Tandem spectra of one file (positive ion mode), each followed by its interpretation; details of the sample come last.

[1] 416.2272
58.065,"6" "C3H8N+"
67.054,"2"
81.070,"14" "C6H9+"
84.081,"8" "C5H10N+"
89.059,"21" "C4H9O2+"
95.085,"3"
99.044,"5" "C5H7O2+"
102.091,"9" "C5H12NO+"
115.039,"8" "C5H7O3+"
123.117,"47" "C9H15+"
124.120,"2"
133.086,"13" "C6H13O3+"
145.049,"14" "C6H9O4+"
159.065,"20" "C7H11O4+"
162.076,"4" "C6H12NO4+"
176.092,"4" "C7H14NO4+"
177.111,"3"
195.112,"4"
202.107,"89" "C9H16NO4+"
203.110,"6"
216.123,"96" "C10H18NO4+"
217.126,"6"
228.122,"4" "C11H18NO4+"
235.075,"2"
242.138,"5" "C12H20NO4+"
268.128,"3"
343.129,"3"
416.227,"100" "C20H34NO8+ precursor"
Call: C20H34NO8+; most likely C20H33NO8 as [M+H]+. No structure assigned. (p = 0.96). Elutes at 173 s.

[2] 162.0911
91.054,"2"
101.060,"3"
105.070,"3"
116.966,"6"
117.070,"3"
120.081,"100" "C8H10N+"
121.084,"6"
135.080,"3"
138.986,"3"
139.982,"22"
140.030,"7"
145.065,"3"
162.091,"6" "C10H12NO+ precursor"
Call: Composition C10H12NO+; not identified further. Possibly formed in the source. (p = 1.00). Elutes at 173 s.

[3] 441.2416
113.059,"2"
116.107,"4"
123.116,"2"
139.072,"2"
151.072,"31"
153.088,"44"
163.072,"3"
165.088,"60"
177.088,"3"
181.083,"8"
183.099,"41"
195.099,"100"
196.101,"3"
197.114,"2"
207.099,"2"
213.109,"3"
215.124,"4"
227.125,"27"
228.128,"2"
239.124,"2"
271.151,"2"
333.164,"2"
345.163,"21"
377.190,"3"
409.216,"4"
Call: Not annotated. Elutes at 173 s.

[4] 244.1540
72.081,"8"
81.070,"5" "C6H9+"
83.049,"4" "C5H7O+"
86.096,"5"
95.086,"6" "C7H11+"
102.091,"6"
107.086,"4" "C8H11+"
109.101,"8" "C8H13+"
113.060,"7" "C6H9O2+"
119.085,"5" "C9H11+"
125.023,"16" "C6H5O3+"
125.096,"5" "C8H13O+"
144.102,"5"
149.096,"7" "C10H13O+"
151.072,"4"
155.070,"5" "C8H11O3+"
161.096,"7" "C11H13O+"
165.090,"11" "C10H13O2+"
167.106,"8" "C10H15O2+"
179.106,"7" "C11H15O2+"
181.085,"7" "C10H13O3+"
189.091,"5"
191.107,"4" "C12H15O2+"
197.130,"4"
199.096,"100" "C10H15O4+"
200.099,"5"
207.101,"5"
209.115,"5"
Call: Composition C12H22NO4+; not identified further. (p = 1.00). Elutes at 174 s.

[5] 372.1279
57.070,"17" "C4H9+"
71.085,"23" "C5H11+"
86.096,"13"
89.060,"13" "C4H9O2+"
97.101,"20" "C7H13+"
101.060,"42" "C5H9O2+"
111.044,"42" "C6H7O2+"
121.064,"12" "C8H9O+"
129.054,"68" "C6H9O3+"
147.065,"100" "C6H11O4+"
191.070,"44" "C11H11O3+"
219.065,"24" "C12H11O4+"
221.044,"11" "C11H9O5+"
243.065,"44" "C14H11O4+"
245.045,"17" "C13H9O5+"
246.052,"20" "C13H10O5+•"
247.096,"16" "C14H15O4+"
259.060,"23" "C14H11O5+"
261.075,"33" "C14H13O5+"
263.055,"58" "C13H11O6+"
275.092,"16"
287.054,"28" "C15H11O6+"
291.085,"12"
293.101,"14" "C15H17O6+"
305.065,"99" "C15H13O7+"
319.080,"99" "C16H15O7+"
323.075,"22" "C15H15O8+"
337.091,"77" "C16H17O8+"
Call: Composition C16H22NO9+; not identified further. (p = 0.96). Elutes at 174 s.

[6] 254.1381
55.054,"12" "C4H7+"
86.096,"14"
111.044,"18" "C6H7O2+"
135.044,"37" "C8H7O2+"
135.080,"15" "C9H11O+"
141.065,"9"
148.075,"23"
153.054,"14" "C8H9O3+"
153.066,"42"
163.075,"62" "C10H11O2+"
166.086,"15" "C9H12NO2+"
171.065,"18" "C8H11O4+"
176.070,"12" "C10H10NO2+"
181.085,"11" "C10H13O3+"
182.063,"21"
191.069,"34" "C11H11O3+"
194.080,"9" "C10H12NO3+"
195.100,"14" "C11H15O3+"
196.037,"17"
207.113,"31"
208.144,"32"
209.080,"100" "C11H13O4+"
212.128,"18" "C11H18NO3+"
231.054,"11"
235.060,"11"
235.108,"95"
236.063,"11"
236.113,"21"
Call: Composition C13H20NO4+; not identified further. (p = 0.97). Elutes at 175 s.

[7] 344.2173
84.081,"20" "C5H10N+"
86.096,"19" "C5H12N+"
126.091,"100" "C7H12NO+"
127.095,"4"
128.107,"16" "C7H14NO+"
143.118,"14" "C7H15N2O+"
156.102,"4" "C8H14NO2+"
189.123,"99" "C8H17N2O3+"
190.127,"5"
199.180,"3"
257.024,"2"
Call: C16H30N3O5+; most likely C16H29N3O5 as [M+H]+. No structure assigned. Class: Carboxylic acids and derivatives. (p = 1.00). Elutes at 177 s.
Ranked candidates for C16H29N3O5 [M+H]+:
  CC(=O)NCCCCC(NC(=O)C(CC(C)C)NC(C)=O)C(=O)O (in silico) (15%)
  CCC(C)C(NC(C)=O)C(=O)NC(CCCCNC(C)=O)C(=O)O (in silico) (4%)
  something else (81%)

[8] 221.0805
69.070,"3" "C5H9+"
73.065,"3" "C4H9O+"
83.049,"4" "C5H7O+"
91.054,"3" "C7H7+"
93.070,"3" "C7H9+"
105.070,"7" "C8H9+"
111.044,"7" "C6H7O2+"
119.049,"4" "C8H7O+"
121.065,"4" "C8H9O+"
121.101,"4"
123.080,"5" "C8H11O+"
133.065,"11" "C9H9O+"
135.044,"3" "C8H7O2+"
135.080,"3" "C9H11O+"
137.023,"6" "C7H5O3+"
137.096,"6" "C9H13O+"
139.039,"4" "C7H7O3+"
139.075,"3" "C8H11O2+"
147.080,"5" "C10H11O+"
151.075,"48" "C9H11O2+"
161.059,"10" "C10H9O2+"
165.091,"14" "C10H13O2+"
175.075,"5" "C11H11O2+"
179.070,"23" "C10H11O3+"
193.050,"3" "C10H9O4+"
193.086,"54" "C11H13O3+"
194.089,"3"
221.080,"100" "C12H13O4+ precursor"
Call: Composition C12H13O4+; not identified further. (p = 1.00). Elutes at 178 s.

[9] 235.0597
189.054,"44" "C11H9O3+"
189.090,"3"
190.058,"3"
191.070,"2"
217.049,"100" "C12H9O4+"
217.085,"5"
218.053,"6"
235.059,"12" "C12H11O5+ precursor"
Call: C12H11O5+; most likely C12H10O5 as [M+H]+. No structure assigned. (p = 0.94). Elutes at 178 s.
Ranked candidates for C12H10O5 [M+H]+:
  Cc1cc(=O)c2c(CC(=O)O)cc(O)cc2o1 (12%)
  Anhydrobrazilic Acid, COc1ccc2c(=O)c(CC(=O)O)coc2c1 (8%)
  6-acetyl-5,7-dihydroxy-2-methylchromen-4-one, CC(=O)c1c(O)cc2oc(C)cc(=O)c2c1O (4%)
  something else (76%)

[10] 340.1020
69.070,"6" "C5H9+"
70.065,"12"
84.044,"4"
84.080,"5"
86.096,"9"
97.039,"6"
116.070,"65"
165.102,"6"
180.101,"5" "C10H14NO2+"
183.065,"4"
191.070,"4"
193.049,"6" "C10H9O4+"
193.097,"24"
197.128,"12"
217.080,"5"
219.065,"38" "C12H11O4+"
221.044,"24" "C11H9O5+"
235.060,"4"
249.106,"8"
263.054,"100" "C13H11O6+"
264.058,"9"
279.116,"9"
305.065,"94" "C15H13O7+"
306.068,"9"
323.075,"32" "C15H15O8+"
323.122,"4"
323.160,"5"
324.080,"4"
Call: Composition C15H18NO8+; not identified further. (p = 1.00). Elutes at 179 s.

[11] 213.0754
57.070,"31" "C4H9+"
70.065,"7"
81.070,"4" "C6H9+"
83.049,"9" "C5H7O+"
85.065,"6" "C5H9O+"
111.044,"6" "C6H7O2+"
111.080,"8" "C7H11O+"
121.101,"5"
123.080,"4"
125.023,"6" "C6H5O3+"
139.039,"31" "C7H7O3+"
139.075,"51" "C8H11O2+"
149.096,"6"
150.091,"5"
151.073,"7"
153.054,"4" "C8H9O3+"
166.122,"12"
167.070,"100" "C9H11O3+"
167.106,"6"
168.073,"5"
169.085,"4"
170.080,"5"
172.096,"34"
177.091,"5"
194.117,"21"
195.101,"18"
195.120,"5"
213.075,"90" "C10H13O5+ precursor"
Call: C10H13O5+; most likely C10H12O5 as [M+H]+. No structure assigned. (p = 0.93). Elutes at 181 s.

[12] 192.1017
91.054,"1" "C7H7+"
105.070,"1" "C8H9+"
119.085,"1" "C9H11+"
128.019,"1"
131.049,"1" "C9H7O+"
131.085,"2" "C10H11+"
133.064,"1" "C9H9O+"
133.101,"2" "C10H13+"
135.080,"1"
136.075,"2" "C8H10NO+"
138.025,"1"
145.101,"1"
147.080,"1" "C10H11O+"
147.117,"1"
148.075,"15" "C9H10NO+"
149.079,"1"
150.091,"1" "C9H12NO+"
163.111,"1"
164.106,"1"
173.096,"1"
174.055,"4"
174.090,"2" "C11H12NO+"
175.075,"1"
175.111,"1"
192.101,"100" "C11H14NO2+ precursor"
Call: Composition C11H14NO2+; not identified further. (p = 1.00). Elutes at 181 s.

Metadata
Organism: Alternaria
Instrument: Q Exactive
Material: fungal culture extract
Method: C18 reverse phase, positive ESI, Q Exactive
Time: 3 weeks
Extract: ethyl acetate
Study: Chemical and Genetic Fungal Diversity
